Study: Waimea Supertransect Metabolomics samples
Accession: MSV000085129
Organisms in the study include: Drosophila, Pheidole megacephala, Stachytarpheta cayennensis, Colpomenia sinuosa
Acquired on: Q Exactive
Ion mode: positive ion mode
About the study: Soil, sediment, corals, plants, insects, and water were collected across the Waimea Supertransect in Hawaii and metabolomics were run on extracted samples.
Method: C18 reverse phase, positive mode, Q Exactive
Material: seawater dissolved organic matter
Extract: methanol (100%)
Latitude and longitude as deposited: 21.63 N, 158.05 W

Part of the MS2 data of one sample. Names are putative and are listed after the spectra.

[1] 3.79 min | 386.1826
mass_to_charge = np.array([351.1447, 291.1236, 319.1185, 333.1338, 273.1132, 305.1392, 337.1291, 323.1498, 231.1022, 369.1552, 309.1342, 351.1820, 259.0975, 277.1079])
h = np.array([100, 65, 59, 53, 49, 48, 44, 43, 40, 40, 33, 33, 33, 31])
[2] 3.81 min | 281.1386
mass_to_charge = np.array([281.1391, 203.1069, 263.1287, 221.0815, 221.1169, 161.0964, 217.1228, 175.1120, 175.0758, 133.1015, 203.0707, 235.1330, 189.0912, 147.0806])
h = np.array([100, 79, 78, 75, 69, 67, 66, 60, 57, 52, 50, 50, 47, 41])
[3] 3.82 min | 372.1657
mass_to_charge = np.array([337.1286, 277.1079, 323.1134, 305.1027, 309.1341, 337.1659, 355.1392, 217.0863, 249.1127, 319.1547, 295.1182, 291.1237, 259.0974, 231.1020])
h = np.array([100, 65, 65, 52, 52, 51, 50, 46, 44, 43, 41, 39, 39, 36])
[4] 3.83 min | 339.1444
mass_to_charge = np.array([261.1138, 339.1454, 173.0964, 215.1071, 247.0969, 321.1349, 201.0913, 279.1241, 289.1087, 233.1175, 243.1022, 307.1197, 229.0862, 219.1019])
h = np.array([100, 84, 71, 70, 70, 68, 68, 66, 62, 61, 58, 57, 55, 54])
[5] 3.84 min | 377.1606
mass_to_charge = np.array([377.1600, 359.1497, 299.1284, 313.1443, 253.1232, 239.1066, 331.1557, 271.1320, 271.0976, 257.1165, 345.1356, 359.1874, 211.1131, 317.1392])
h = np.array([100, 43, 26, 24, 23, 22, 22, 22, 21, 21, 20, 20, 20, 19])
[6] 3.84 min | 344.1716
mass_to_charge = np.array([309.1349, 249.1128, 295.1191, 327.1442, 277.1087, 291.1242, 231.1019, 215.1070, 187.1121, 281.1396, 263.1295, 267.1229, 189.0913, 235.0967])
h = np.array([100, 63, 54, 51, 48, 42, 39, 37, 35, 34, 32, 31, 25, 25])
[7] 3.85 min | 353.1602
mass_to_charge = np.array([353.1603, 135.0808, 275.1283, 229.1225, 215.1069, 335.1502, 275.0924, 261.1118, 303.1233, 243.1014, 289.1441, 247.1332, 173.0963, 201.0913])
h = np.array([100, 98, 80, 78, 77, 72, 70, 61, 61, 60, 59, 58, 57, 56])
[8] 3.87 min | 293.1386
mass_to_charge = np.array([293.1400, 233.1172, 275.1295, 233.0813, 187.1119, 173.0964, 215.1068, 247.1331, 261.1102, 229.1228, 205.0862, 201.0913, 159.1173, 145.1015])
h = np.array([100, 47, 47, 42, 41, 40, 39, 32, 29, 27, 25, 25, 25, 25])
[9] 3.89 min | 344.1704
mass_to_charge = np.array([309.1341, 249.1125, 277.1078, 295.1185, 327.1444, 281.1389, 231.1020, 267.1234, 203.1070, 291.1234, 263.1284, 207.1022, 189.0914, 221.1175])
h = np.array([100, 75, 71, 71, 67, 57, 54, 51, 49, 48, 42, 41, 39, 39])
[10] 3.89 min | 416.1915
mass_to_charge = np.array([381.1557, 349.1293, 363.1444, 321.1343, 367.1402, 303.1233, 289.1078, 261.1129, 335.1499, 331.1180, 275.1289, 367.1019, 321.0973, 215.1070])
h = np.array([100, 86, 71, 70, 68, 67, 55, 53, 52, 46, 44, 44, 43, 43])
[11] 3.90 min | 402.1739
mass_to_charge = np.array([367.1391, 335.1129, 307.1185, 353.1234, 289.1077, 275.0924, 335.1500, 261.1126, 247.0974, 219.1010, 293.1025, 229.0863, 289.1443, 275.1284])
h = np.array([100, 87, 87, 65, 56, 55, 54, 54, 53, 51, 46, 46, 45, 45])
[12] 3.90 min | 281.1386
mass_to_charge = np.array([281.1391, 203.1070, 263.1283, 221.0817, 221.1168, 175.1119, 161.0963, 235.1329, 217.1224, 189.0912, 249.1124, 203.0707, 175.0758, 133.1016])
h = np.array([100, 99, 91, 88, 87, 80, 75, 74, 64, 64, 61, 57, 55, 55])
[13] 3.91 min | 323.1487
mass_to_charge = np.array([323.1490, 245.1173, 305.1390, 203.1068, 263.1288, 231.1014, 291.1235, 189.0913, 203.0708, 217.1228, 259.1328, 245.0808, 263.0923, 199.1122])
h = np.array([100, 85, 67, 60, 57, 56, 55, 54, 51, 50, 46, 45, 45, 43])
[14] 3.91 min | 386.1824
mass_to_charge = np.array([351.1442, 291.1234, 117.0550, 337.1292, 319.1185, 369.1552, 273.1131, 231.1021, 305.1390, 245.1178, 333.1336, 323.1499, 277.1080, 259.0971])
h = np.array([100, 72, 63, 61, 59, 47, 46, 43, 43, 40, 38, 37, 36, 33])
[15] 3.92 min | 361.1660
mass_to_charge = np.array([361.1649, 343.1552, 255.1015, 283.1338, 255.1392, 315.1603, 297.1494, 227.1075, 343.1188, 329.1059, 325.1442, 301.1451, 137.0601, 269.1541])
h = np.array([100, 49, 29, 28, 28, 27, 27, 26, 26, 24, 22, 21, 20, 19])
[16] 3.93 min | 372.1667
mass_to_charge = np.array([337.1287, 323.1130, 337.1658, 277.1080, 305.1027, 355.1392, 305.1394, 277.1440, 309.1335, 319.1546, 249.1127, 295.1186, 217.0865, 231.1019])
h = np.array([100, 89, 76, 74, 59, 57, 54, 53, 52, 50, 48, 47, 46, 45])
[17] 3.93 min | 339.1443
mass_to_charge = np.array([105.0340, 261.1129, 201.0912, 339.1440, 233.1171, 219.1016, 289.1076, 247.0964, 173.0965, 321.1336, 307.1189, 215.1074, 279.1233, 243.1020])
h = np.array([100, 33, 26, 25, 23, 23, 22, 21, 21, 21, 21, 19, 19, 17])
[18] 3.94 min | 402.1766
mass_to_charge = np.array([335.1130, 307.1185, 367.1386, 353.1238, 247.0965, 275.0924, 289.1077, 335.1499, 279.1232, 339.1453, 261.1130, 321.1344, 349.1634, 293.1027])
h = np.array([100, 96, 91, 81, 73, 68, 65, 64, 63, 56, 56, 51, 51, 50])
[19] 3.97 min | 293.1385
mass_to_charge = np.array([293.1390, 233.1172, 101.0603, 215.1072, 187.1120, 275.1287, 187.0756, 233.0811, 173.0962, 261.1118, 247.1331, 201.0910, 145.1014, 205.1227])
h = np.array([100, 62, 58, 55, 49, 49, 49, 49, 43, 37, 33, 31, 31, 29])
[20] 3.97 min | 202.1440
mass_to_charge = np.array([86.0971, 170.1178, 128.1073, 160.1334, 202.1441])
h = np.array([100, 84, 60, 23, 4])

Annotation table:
1 (386.1826): Ion C18H28NO8+, likely [M+NH4]+ of C18H24O8; structure open. Estimated probability 0.97.
Assigned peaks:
259.0975 = C15H15O4+
273.1132 = C16H17O4+
277.1079 = C15H17O5+
291.1236 = C16H19O5+ (C2H9NO3 lost)
305.1392 = C17H21O5+ (CH7NO3 lost)
309.1342 = C16H21O6+ (C2H7NO2 lost)
319.1185 = C17H19O6+ (CH9NO2 lost)
323.1498 = C17H23O6+ (CH5NO2 lost)
333.1338 = C18H21O6+ (2 H2O + NH3 lost)
337.1291 = C17H21O7+ (CH7NO lost)
351.1447 = C18H23O7+ (H2O + NH3 lost)
369.1552 = C18H25O8+ (NH3 lost)
2 (281.1386): Composition C15H21O5+; not identified further.
Assigned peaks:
133.1015 = C10H13+
147.0806 = C10H11O+
161.0964 = C11H13O+
175.0758 = C11H11O2+
175.1120 = C12H15O+
189.0912 = C12H13O2+ (C3H8O3 lost)
203.0707 = C12H11O3+ (C3H10O2 lost)
203.1069 = C13H15O2+ (C2H6O3 lost)
217.1228 = C14H17O2+ (CH2O2 + H2O lost)
221.0815 = C12H13O4+ (C3H8O lost)
221.1169 = C13H17O3+ (C2H4O2 lost)
235.1330 = C14H19O3+ (CH2O2 lost)
263.1287 = C15H19O4+ (H2O lost)
281.1391 = precursor
3 (372.1657): Ion C17H26NO8+, likely [M+NH4]+ of C17H22O8; structure open. Estimated probability 0.98.
Assigned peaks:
231.1020 = C14H15O3+
249.1127 = C14H17O4+
259.0974 = C15H15O4+
277.1079 = C15H17O5+ (C2H9NO3 lost)
291.1237 = C16H19O5+ (CH7NO3 lost)
295.1182 = C15H19O6+ (C2H7NO2 lost)
305.1027 = C16H17O6+ (CH9NO2 lost)
309.1341 = C16H21O6+ (CH5NO2 lost)
323.1134 = C16H19O7+ (CH7NO lost)
337.1286 = C17H21O7+ (H2O + NH3 lost)
355.1392 = C17H23O8+ (NH3 lost)
4 (339.1444): Composition C17H23O7+; not identified further. Estimated probability 1.00.
Assigned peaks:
173.0964 = C12H13O+
201.0913 = C13H13O2+
215.1071 = C14H15O2+
219.1019 = C13H15O3+
229.0862 = C14H13O3+
233.1175 = C14H17O3+
243.1022 = C15H15O3+ (C2H8O4 lost)
247.0969 = C14H15O4+ (C3H8O3 lost)
261.1138 = C15H17O4+ (C2H6O3 lost)
279.1241 = C15H19O5+ (C2H4O2 lost)
289.1087 = C16H17O5+ (CH6O2 lost)
307.1197 = C16H19O6+ (CH4O lost)
321.1349 = C17H21O6+ (H2O lost)
339.1454 = precursor
5 (377.1606): Composition C20H25O7+; not identified further.
Assigned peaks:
211.1131 = C15H15O+
239.1066 = C16H15O2+
253.1232 = C17H17O2+
271.0976 = C16H15O4+
299.1284 = C18H19O4+ (C2H6O3 lost)
313.1443 = C19H21O4+ (CH2O2 + H2O lost)
317.1392 = C18H21O5+ (C2H4O2 lost)
331.1557 = C19H23O5+ (CH2O2 lost)
345.1356 = C19H21O6+ (CH4O lost)
359.1497 = C20H23O6+ (H2O lost)
377.1600 = precursor
6 (344.1716): Ion C16H26NO7+, likely [M+NH4]+ of C16H22O7; structure open. Estimated probability 0.94.
Assigned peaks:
187.1121 = C13H15O+
189.0913 = C12H13O2+
215.1070 = C14H15O2+
231.1019 = C14H15O3+
235.0967 = C13H15O4+
249.1128 = C14H17O4+ (C2H9NO3 lost)
263.1295 = C15H19O4+ (CH7NO3 lost)
267.1229 = C14H19O5+ (C2H7NO2 lost)
277.1087 = C15H17O5+ (CH9NO2 lost)
281.1396 = C15H21O5+ (CH5NO2 lost)
291.1242 = C16H19O5+ (2 H2O + NH3 lost)
295.1191 = C15H19O6+ (CH7NO lost)
309.1349 = C16H21O6+ (H2O + NH3 lost)
327.1442 = C16H23O7+ (NH3 lost)
7 (353.1602): Composition C18H25O7+; not identified further.
Assigned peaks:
135.0808 = C9H11O+
173.0963 = C12H13O+
201.0913 = C13H13O2+
215.1069 = C14H15O2+
229.1225 = C15H17O2+
243.1014 = C15H15O3+
247.1332 = C15H19O3+
261.1118 = C15H17O4+ (C3H8O3 lost)
275.0924 = C15H15O5+ (C3H10O2 lost)
275.1283 = C16H19O4+ (C2H6O3 lost)
289.1441 = C17H21O4+ (CH2O2 + H2O lost)
303.1233 = C17H19O5+ (CH6O2 lost)
335.1502 = C18H23O6+ (H2O lost)
353.1603 = precursor
8 (293.1386): Composition C16H21O5+; not identified further.
Assigned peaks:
145.1015 = C11H13+
159.1173 = C12H15+
173.0964 = C12H13O+
187.1119 = C13H15O+
201.0913 = C13H13O2+ (C3H8O3 lost)
205.0862 = C12H13O3+ (C4H8O2 lost)
215.1068 = C14H15O2+ (C2H6O3 lost)
229.1228 = C15H17O2+ (CH2O2 + H2O lost)
233.0813 = C13H13O4+ (C3H8O lost)
233.1172 = C14H17O3+ (C2H4O2 lost)
247.1331 = C15H19O3+ (CH2O2 lost)
275.1295 = C16H19O4+ (H2O lost)
293.1400 = precursor
9 (344.1704): Ion C16H26NO7+, likely [M+NH4]+ of C16H22O7; structure open. Estimated probability 0.98.
Assigned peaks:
189.0914 = C12H13O2+
203.1070 = C13H15O2+
207.1022 = C12H15O3+
221.1175 = C13H17O3+
231.1020 = C14H15O3+
249.1125 = C14H17O4+ (C2H9NO3 lost)
263.1284 = C15H19O4+ (CH7NO3 lost)
267.1234 = C14H19O5+ (C2H7NO2 lost)
277.1078 = C15H17O5+ (CH9NO2 lost)
281.1389 = C15H21O5+ (CH5NO2 lost)
291.1234 = C16H19O5+ (2 H2O + NH3 lost)
295.1185 = C15H19O6+ (CH7NO lost)
309.1341 = C16H21O6+ (H2O + NH3 lost)
327.1444 = C16H23O7+ (NH3 lost)
10 (416.1915): Ion C19H30NO9+, likely [M+NH4]+ of C19H26O9; structure open.
Assigned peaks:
215.1070 = C14H15O2+
275.1289 = C16H19O4+
289.1078 = C16H17O5+
303.1233 = C17H19O5+
321.0973 = C16H17O7+ (C3H13NO2 lost)
321.1343 = C17H21O6+ (C2H9NO3 lost)
331.1180 = C18H19O6+ (CH11NO3 lost)
335.1499 = C18H23O6+ (CH7NO3 lost)
349.1293 = C18H21O7+ (CH9NO2 lost)
363.1444 = C19H23O7+ (2 H2O + NH3 lost)
367.1402 = C18H23O8+ (CH7NO lost)
381.1557 = C19H25O8+ (H2O + NH3 lost)
11 (402.1739): Ion C18H28NO9+, likely [M+NH4]+ of C18H24O9; structure open.
Assigned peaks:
261.1126 = C15H17O4+
275.0924 = C15H15O5+
275.1284 = C16H19O4+
289.1077 = C16H17O5+
289.1443 = C17H21O4+
293.1025 = C15H17O6+
307.1185 = C16H19O6+ (C2H9NO3 lost)
335.1129 = C17H19O7+ (CH9NO2 lost)
353.1234 = C17H21O8+ (CH7NO lost)
367.1391 = C18H23O8+ (H2O + NH3 lost)
12 (281.1386): Composition C15H21O5+; not identified further.
Assigned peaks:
133.1016 = C10H13+
161.0963 = C11H13O+
175.0758 = C11H11O2+
175.1119 = C12H15O+
189.0912 = C12H13O2+ (C3H8O3 lost)
203.0707 = C12H11O3+ (C3H10O2 lost)
203.1070 = C13H15O2+ (C2H6O3 lost)
217.1224 = C14H17O2+ (CH2O2 + H2O lost)
221.0817 = C12H13O4+ (C3H8O lost)
235.1329 = C14H19O3+ (CH2O2 lost)
249.1124 = C14H17O4+ (CH4O lost)
263.1283 = C15H19O4+ (H2O lost)
281.1391 = precursor
13 (323.1487): Composition C17H23O6+; not identified further. Estimated probability 1.00.
Assigned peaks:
189.0913 = C12H13O2+
199.1122 = C14H15O+
203.0708 = C12H11O3+
203.1068 = C13H15O2+
217.1228 = C14H17O2+
231.1014 = C14H15O3+ (C3H8O3 lost)
245.0808 = C14H13O4+ (C3H10O2 lost)
245.1173 = C15H17O3+ (C2H6O3 lost)
259.1328 = C16H19O3+ (CH2O2 + H2O lost)
263.0923 = C14H15O5+ (C3H8O lost)
263.1288 = C15H19O4+ (C2H4O2 lost)
291.1235 = C16H19O5+ (CH4O lost)
305.1390 = C17H21O5+ (H2O lost)
323.1490 = precursor
14 (386.1824): Ion C18H28NO8+, likely [M+NH4]+ of C18H24O8; structure open. Estimated probability 0.96.
Assigned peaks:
117.0550 = C5H9O3+
245.1178 = C15H17O3+
259.0971 = C15H15O4+
273.1131 = C16H17O4+
277.1080 = C15H17O5+
291.1234 = C16H19O5+ (C2H9NO3 lost)
305.1390 = C17H21O5+ (CH7NO3 lost)
319.1185 = C17H19O6+ (CH9NO2 lost)
323.1499 = C17H23O6+ (CH5NO2 lost)
333.1336 = C18H21O6+ (2 H2O + NH3 lost)
337.1292 = C17H21O7+ (CH7NO lost)
351.1442 = C18H23O7+ (H2O + NH3 lost)
369.1552 = C18H25O8+ (NH3 lost)
15 (361.1660): Composition C20H25O6+; not identified further. Possibly formed in the source.
Assigned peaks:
137.0601 = C8H9O2+
227.1075 = C15H15O2+
255.1015 = C16H15O3+
255.1392 = C17H19O2+
269.1541 = C18H21O2+ (C2H4O4 lost)
283.1338 = C18H19O3+ (C2H6O3 lost)
297.1494 = C19H21O3+ (CH2O2 + H2O lost)
301.1451 = C18H21O4+ (C2H4O2 lost)
315.1603 = C19H23O4+ (CH2O2 lost)
325.1442 = C20H21O4+ (2 H2O lost)
343.1552 = C20H23O5+ (H2O lost)
361.1649 = precursor
16 (372.1667): Ion C17H26NO8+, likely [M+NH4]+ of C17H22O8; structure open. Estimated probability 0.97.
Assigned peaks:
231.1019 = C14H15O3+
249.1127 = C14H17O4+
277.1080 = C15H17O5+ (C2H9NO3 lost)
277.1440 = C16H21O4+ (CH5NO4 lost)
295.1186 = C15H19O6+ (C2H7NO2 lost)
305.1027 = C16H17O6+ (CH9NO2 lost)
309.1335 = C16H21O6+ (CH5NO2 lost)
323.1130 = C16H19O7+ (CH7NO lost)
337.1287 = C17H21O7+ (H2O + NH3 lost)
355.1392 = C17H23O8+ (NH3 lost)
17 (339.1443): Composition C17H23O7+; not identified further.
Assigned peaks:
105.0340 = C7H5O+
173.0965 = C12H13O+
201.0912 = C13H13O2+
215.1074 = C14H15O2+
219.1016 = C13H15O3+
233.1171 = C14H17O3+
243.1020 = C15H15O3+ (C2H8O4 lost)
247.0964 = C14H15O4+ (C3H8O3 lost)
261.1129 = C15H17O4+ (C2H6O3 lost)
279.1233 = C15H19O5+ (C2H4O2 lost)
289.1076 = C16H17O5+ (CH6O2 lost)
307.1189 = C16H19O6+ (CH4O lost)
321.1336 = C17H21O6+ (H2O lost)
339.1440 = precursor
18 (402.1766): Ion C18H28NO9+, likely [M+NH4]+ of C18H24O9; structure open.
Assigned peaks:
261.1130 = C15H17O4+
275.0924 = C15H15O5+
279.1232 = C15H19O5+
289.1077 = C16H17O5+
293.1027 = C15H17O6+
307.1185 = C16H19O6+ (C2H9NO3 lost)
321.1344 = C17H21O6+ (CH7NO3 lost)
335.1130 = C17H19O7+ (CH9NO2 lost)
339.1453 = C17H23O7+ (CH5NO2 lost)
353.1238 = C17H21O8+ (CH7NO lost)
367.1386 = C18H23O8+ (H2O + NH3 lost)
19 (293.1385): Composition C16H21O5+; not identified further.
Assigned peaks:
101.0603 = C5H9O2+
145.1014 = C11H13+
173.0962 = C12H13O+
187.0756 = C12H11O2+
187.1120 = C13H15O+
201.0910 = C13H13O2+ (C3H8O3 lost)
205.1227 = C13H17O2+ (C3H4O3 lost)
215.1072 = C14H15O2+ (C2H6O3 lost)
233.0811 = C13H13O4+ (C3H8O lost)
233.1172 = C14H17O3+ (C2H4O2 lost)
247.1331 = C15H19O3+ (CH2O2 lost)
261.1118 = C15H17O4+ (CH4O lost)
275.1287 = C16H19O4+ (H2O lost)
293.1390 = precursor
20 (202.1440): Composition C10H20NO3+; not identified further. Class: Carboxylic acids and derivatives.
Assigned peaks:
86.0971 = C5H12N+
128.1073 = C7H14NO+ (C3H6O2 lost)
160.1334 = C8H18NO2+ (C2H2O lost)
170.1178 = C9H16NO2+ (CH4O lost)
202.1441 = precursor
